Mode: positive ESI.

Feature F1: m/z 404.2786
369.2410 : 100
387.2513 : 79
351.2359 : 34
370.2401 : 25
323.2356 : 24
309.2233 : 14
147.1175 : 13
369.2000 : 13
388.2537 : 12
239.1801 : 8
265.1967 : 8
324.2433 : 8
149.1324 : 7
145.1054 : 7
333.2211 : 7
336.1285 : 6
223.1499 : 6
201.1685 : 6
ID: C24H38NO4+; most likely C24H34O4 as [M+NH4]+. No structure assigned. Likely class: Steroids and steroid derivatives. Retention 5.0 min.
Chance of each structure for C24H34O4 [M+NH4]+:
  Bufalin, CC12CCC(O)CC1CCC1C2CCC2(C)C(c3ccc(=O)oc3)CCC12O, p=0.10
  1,7-Dioxo-5beta-chol-2-en-24-oic acid, CC(CCC(=O)O)C1CCC2C3C(=O)CC4CC=CC(=O)C4(C)C3CCC12C, p=0.06
  other, p=0.84
Peak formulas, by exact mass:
  m/z 147.1175 C11H15+
  m/z 149.1324 C11H17+
  m/z 239.1801 C18H23+ (loss of C6H15NO4)
  m/z 323.2356 C23H31O+ (loss of CH7NO3)
  m/z 333.2211 C24H29O+ (loss of H9NO3)
  m/z 369.2410 C24H33O3+ (loss of H2O + NH3)
  m/z 387.2513 C24H35O4+ (loss of NH3)

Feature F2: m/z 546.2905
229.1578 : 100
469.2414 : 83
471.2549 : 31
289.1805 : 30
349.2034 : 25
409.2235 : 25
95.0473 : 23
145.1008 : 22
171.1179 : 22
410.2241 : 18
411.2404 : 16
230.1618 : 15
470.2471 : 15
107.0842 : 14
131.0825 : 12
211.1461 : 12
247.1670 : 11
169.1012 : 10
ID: Composition C26H44NO11+; not identified further. Retention 5.0 min.
Peak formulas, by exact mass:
  m/z 145.1008 C11H13+
  m/z 169.1012 C13H13+
  m/z 229.1578 C16H21O+
  m/z 289.1805 C18H25O3+
  m/z 349.2034 C23H27NO2+•
  m/z 411.2404 C25H33NO4+•
  m/z 469.2414 C24H37O9+ (loss of C2H7NO2)
  m/z 471.2549 C24H39O9+ (loss of C2H5NO2)

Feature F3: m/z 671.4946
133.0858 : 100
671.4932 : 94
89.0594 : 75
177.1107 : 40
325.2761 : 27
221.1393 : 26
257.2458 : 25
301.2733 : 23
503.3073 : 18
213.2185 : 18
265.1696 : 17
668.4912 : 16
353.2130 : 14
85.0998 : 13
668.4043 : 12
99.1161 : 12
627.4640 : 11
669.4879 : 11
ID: C34H71O12+; most likely C34H70O12 as [M+H]+. No structure assigned. Retention 6.5 min.
Chance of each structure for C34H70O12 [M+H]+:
  CCCCCCCCCCCCOCCOCCOCCOCCOCCOCCOCCOCCOCCOCCOCCO, p=0.45
  other, p=0.55
Peak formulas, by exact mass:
  m/z 89.0594 C4H9O2+
  m/z 99.1161 C7H15+
  m/z 133.0858 C6H13O3+
  m/z 221.1393 C10H21O5+
  m/z 257.2458 C16H33O2+
  m/z 301.2733 C18H37O3+
  m/z 503.3073 C22H47O12+ (loss of C12H24)
  m/z 627.4640 C32H67O11+ (loss of C2H4O)
  m/z 671.4932 C34H71O12+ precursor

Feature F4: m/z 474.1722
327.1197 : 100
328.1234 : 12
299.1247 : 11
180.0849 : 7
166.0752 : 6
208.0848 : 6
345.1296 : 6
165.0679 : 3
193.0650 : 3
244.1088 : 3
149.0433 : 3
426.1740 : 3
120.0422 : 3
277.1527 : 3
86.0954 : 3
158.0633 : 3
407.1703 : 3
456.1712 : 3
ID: Level 3: C20H23N7O7 | [M+H]+ | Folinic acid or isomer | N=c1nc(O)c2c([nH]1)NCC(CNc1ccc(C(=O)NC(CCC(=O)O)C(=O)O)cc1)N2C=O. Retention 2.1 min.

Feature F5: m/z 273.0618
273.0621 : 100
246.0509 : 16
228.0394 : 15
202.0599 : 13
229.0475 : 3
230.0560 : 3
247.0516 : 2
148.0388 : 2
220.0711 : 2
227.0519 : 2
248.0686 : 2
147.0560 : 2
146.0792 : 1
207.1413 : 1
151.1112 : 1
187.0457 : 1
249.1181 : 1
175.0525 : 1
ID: C12H9N4O4+; most likely C12H8N4O4 as [M+H]+. No structure assigned. Likely class: Pteridines and derivatives. Retention 2.4 min.
Chance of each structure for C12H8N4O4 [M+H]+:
  10-methyl-2,4-dioxobenzo[g]pteridine-7-carboxylic acid, Cn1c2nc(=O)[nH]c(=O)c-2nc2cc(C(=O)O)ccc21, p=0.25
  7-methyl-2,4-dioxo-1H-benzo[g]pteridine-8-carboxylic acid, Cc1cc2nc3c(=O)[nH]c(=O)[nH]c3nc2cc1C(=O)O, p=0.18
  8-methyl-2,4-dioxo-1H-benzo[g]pteridine-7-carboxylic acid, Cc1cc2nc3[nH]c(=O)[nH]c(=O)c3nc2cc1C(=O)O, p=0.11
  4-(2,6-dioxo-3,5-dihydropurin-8-yl)benzoic acid, O=C1NC(=O)C2N=C(c3ccc(C(=O)O)cc3)N=C2N1, p=0.05
  other, p=0.41
Peak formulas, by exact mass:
  m/z 147.0560 C8H7N2O+ (loss of C4H2N2O3)
  m/z 148.0388 C8H6NO2+ (loss of C4H3N3O2)
  m/z 202.0599 C10H8N3O2+ (loss of C2HNO2)
  m/z 228.0394 C11H6N3O3+ (loss of CH3NO)
  m/z 229.0475 C11H7N3O3+•
  m/z 230.0560 C11H8N3O3+ (loss of HNCO)
  m/z 246.0509 C11H8N3O4+ (loss of HCN)
  m/z 273.0621 C12H9N4O4+ precursor

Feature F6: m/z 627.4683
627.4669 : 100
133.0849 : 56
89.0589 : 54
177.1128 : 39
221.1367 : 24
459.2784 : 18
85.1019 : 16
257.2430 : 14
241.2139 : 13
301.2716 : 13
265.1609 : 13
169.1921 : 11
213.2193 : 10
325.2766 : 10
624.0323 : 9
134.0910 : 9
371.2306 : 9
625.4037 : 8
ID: C32H67O11+; most likely C32H66O11 as [M+H]+. No structure assigned. Retention 6.6 min.
Chance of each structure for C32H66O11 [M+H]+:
  CCCCCCCCCCCCOCCOCCOCCOCCOCCOCCOCCOCCOCCOCCO, p=0.46
  other, p=0.54
Peak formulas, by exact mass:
  m/z 85.1019 C6H13+
  m/z 89.0589 C4H9O2+
  m/z 133.0849 C6H13O3+
  m/z 221.1367 C10H21O5+
  m/z 301.2716 C18H37O3+
  m/z 459.2784 C20H43O11+ (loss of C12H24)
  m/z 627.4669 C32H67O11+ precursor

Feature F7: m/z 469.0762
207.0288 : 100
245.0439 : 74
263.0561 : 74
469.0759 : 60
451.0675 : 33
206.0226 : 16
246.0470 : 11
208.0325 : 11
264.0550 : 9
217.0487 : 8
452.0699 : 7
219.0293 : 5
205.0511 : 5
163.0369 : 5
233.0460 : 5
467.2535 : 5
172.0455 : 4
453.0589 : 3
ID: [M+H]+, C23H16O11, o1c(C(=O)O)cc(=O)c2c(OCC(O)COc3cccc4oc(C(=O)O)cc(=O)c34)cccc12, cromolyn [level 2]. Retention 2.5 min.
Peak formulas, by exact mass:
  m/z 207.0288 C10H7O5+
  m/z 217.0487 C12H9O4+
  m/z 219.0293 C11H7O5+
  m/z 245.0439 C13H9O5+
  m/z 263.0561 C13H11O6+
  m/z 451.0675 C23H15O10+ (loss of H2O)
  m/z 469.0759 C23H17O11+ precursor

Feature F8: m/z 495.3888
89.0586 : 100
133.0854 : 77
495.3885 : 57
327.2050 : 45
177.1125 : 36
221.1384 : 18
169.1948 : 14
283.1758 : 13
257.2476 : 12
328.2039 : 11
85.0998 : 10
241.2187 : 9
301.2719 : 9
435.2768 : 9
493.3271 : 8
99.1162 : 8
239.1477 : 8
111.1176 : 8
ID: Composition C26H55O8+; not identified further. Likely class: Organooxygen compounds. Retention 6.6 min.
Peak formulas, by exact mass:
  m/z 89.0586 C4H9O2+
  m/z 99.1162 C7H15+
  m/z 111.1176 C8H15+
  m/z 133.0854 C6H13O3+
  m/z 169.1948 C12H25+
  m/z 221.1384 C10H21O5+
  m/z 239.1477 C10H23O6+
  m/z 257.2476 C16H33O2+
  m/z 283.1758 C12H27O7+
  m/z 301.2719 C18H37O3+ (loss of C8H18O5)
  m/z 495.3885 C26H55O8+ precursor

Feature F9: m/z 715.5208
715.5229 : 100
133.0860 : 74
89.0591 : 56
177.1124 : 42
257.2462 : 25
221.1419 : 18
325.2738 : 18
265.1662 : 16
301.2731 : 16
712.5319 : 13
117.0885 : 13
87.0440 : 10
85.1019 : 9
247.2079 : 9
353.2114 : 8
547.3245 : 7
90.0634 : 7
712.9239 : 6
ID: C36H75O13+; most likely C36H74O13 as [M+H]+. No structure assigned. Retention 6.5 min.
Chance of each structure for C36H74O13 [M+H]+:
  CCCCCCCCCCCCOCCOCCOCCOCCOCCOCCOCCOCCOCCOCCOCCOCCO, p=0.30
  other, p=0.70
Peak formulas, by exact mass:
  m/z 85.1019 C6H13+
  m/z 87.0440 C4H7O2+
  m/z 89.0591 C4H9O2+
  m/z 133.0860 C6H13O3+
  m/z 257.2462 C16H33O2+
  m/z 301.2731 C18H37O3+
  m/z 325.2738 C20H37O3+
  m/z 353.2114 C23H29O3+
  m/z 715.5229 C36H75O13+ precursor

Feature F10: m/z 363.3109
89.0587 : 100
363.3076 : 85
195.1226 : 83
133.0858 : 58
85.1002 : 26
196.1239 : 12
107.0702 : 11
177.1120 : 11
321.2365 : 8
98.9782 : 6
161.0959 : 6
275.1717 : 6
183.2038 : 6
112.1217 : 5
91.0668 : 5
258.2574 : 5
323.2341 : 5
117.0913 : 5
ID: Composition C20H43O5+; not identified further. Likely class: Organooxygen compounds. Retention 6.6 min.
Peak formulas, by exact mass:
  m/z 85.1002 C6H13+
  m/z 107.0702 C4H11O3+
  m/z 117.0913 C6H13O2+
  m/z 195.1226 C8H19O5+ (loss of C12H24)
  m/z 363.3076 C20H43O5+ precursor

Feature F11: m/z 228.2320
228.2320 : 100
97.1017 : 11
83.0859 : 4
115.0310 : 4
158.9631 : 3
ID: Composition C14H30NO+; not identified further. Retention 7.2 min.
Peak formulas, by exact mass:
  m/z 83.0859 C6H11+ (loss of C8H19NO)
  m/z 97.1017 C7H13+ (loss of C7H17NO)
  m/z 228.2320 C14H30NO+ precursor

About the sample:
Organism or sample type: Homo sapiens
Mass spectrometer: maXis
Study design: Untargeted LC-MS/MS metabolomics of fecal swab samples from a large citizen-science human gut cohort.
Extract: 90% ethanol, resuspended in 50% methanol
Clinical group: unhealthy (not otherwise specified)
Material: feces
Title: AmericanGut3K dataset
Accession: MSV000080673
